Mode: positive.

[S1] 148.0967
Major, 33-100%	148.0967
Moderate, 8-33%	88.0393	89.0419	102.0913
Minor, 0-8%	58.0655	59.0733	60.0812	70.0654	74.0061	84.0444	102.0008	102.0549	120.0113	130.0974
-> Assigned ions: 102.0913 C5H12NO+, 88.0393 C3H6NO2+. Composition C6H14NO3+; not identified further. Likely class: Carboxylic acids and derivatives. It comes off at 0.3 min.

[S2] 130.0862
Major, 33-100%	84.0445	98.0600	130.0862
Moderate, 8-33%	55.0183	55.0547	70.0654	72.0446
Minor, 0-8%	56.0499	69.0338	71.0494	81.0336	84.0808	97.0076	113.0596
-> Fragments: 98.0600 C5H8NO+, 84.0445 C4H6NO+, 70.0654 C4H8N+. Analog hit: Amino adipic acid diethyl ester | CCOC(=O)CCCC(N)C(=O)OCC | [M+H]+ | delta -88.0524 | -C4H8O2. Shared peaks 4, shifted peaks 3. Formula C6H11NO2, [M+H]+. Treat the relationship as a lead only. It comes off at 0.5 min.

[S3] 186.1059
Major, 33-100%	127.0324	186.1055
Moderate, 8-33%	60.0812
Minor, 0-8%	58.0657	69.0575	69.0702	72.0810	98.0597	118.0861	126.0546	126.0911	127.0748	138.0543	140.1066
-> Fragment formulas: 127.0324 C5H7N2S+, 60.0812 C3H10N+. Composition C8H16N3S+; not identified further. May be an in-source fragment. It comes off at 0.6 min.

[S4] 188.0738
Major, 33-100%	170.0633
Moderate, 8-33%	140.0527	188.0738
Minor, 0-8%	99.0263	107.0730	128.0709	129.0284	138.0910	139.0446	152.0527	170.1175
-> Peaks explained: 170.0633 C8H12NOS+, 140.0527 C7H10NS+. Ion C8H14NO2S+, likely [M+H]+ of C8H13NO2S; structure open. Likely class: Azoles. It comes off at 0.7 min.

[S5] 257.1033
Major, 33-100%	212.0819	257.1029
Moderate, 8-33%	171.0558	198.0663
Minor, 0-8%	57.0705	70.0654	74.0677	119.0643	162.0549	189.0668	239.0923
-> Fragment formulas: 239.0923 C13H11N4O+, 212.0819 C12H10N3O+, 198.0663 C11H8N3O+, 189.0668 C10H9N2O2+, 171.0558 C10H7N2O+, 162.0549 C9H8NO2+. Composition C13H13N4O2+; not identified further. It comes off at 0.8 min.

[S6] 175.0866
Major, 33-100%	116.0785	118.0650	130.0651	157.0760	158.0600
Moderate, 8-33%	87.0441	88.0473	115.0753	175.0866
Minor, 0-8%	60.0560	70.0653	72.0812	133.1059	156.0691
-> Main product ions: 157.0760 C10H9N2+, 130.0651 C9H8N+, 118.0650 C8H8N+. Ion C10H11N2O+, likely [M+H]+ of C10H10N2O; structure open. It comes off at 0.8 min.
Possible structures for C10H10N2O [M+H]+ (probability): 2-amino-1-(1H-indol-3-yl)ethanone, NCC(=O)c1c[nH]c2ccccc12 (0.33) | other (0.67)

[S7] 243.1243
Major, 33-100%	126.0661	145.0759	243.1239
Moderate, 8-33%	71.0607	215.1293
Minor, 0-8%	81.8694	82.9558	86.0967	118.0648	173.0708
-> Main product ions: 145.0759 C9H9N2+, 126.0661 C5H8N3O+, 71.0607 C3H7N2+. Composition C13H15N4O+; not identified further. It comes off at 1.2 min.

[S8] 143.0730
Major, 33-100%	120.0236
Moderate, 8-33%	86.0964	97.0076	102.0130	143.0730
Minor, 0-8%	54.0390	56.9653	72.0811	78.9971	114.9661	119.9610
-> No annotation. It comes off at 1.4 min.

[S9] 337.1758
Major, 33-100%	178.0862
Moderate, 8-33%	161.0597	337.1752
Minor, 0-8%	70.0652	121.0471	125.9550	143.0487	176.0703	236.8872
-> Assigned ions: 178.0862 C10H12NO2+, 161.0597 C10H9O2+. Ion C17H25N2O5+, likely [M+H]+ of C17H24N2O5; structure open. It comes off at 1.6 min.
Possible structures for C17H24N2O5 [M+H]+ (probability): CCC(C)C(NC(=O)C1Cc2cc(O)c(O)cc2C(C)N1)C(=O)O (in silico) (0.07) | CC(C)CC(NC(=O)C1Cc2cc(O)c(O)cc2C(C)N1)C(=O)O (in silico) (0.03) | other (0.90)

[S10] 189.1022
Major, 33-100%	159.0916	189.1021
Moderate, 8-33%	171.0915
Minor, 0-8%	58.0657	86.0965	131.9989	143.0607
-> Main product ions: 171.0915 C11H11N2+, 159.0916 C10H11N2+. Ion C11H13N2O+, likely [M+H]+ of C11H12N2O; structure open. It comes off at 1.7 min.

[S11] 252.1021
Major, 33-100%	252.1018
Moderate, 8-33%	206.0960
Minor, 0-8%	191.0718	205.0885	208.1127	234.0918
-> Main product ions: 234.0918 C16H12NO+, 206.0960 C15H12N+. Ion C16H14NO2+, likely [M+H]+ of C16H13NO2; structure open. It comes off at 1.8 min.

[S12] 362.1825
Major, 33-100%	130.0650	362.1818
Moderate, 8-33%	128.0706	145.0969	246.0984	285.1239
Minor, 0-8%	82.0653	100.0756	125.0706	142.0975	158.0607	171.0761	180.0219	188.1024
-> Assigned ions: 285.1239 C16H17N2O3+, 145.0969 C6H13N2O2+, 130.0650 C9H8N+, 128.0706 C6H10NO2+. Ion C17H24N5O4+, likely [M+H]+ of C17H23N5O4; structure open. Likely class: Carboxylic acids and derivatives. It comes off at 1.8 min.

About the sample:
Source given for the study: environmental samples
MS platform: Q Exactive
Run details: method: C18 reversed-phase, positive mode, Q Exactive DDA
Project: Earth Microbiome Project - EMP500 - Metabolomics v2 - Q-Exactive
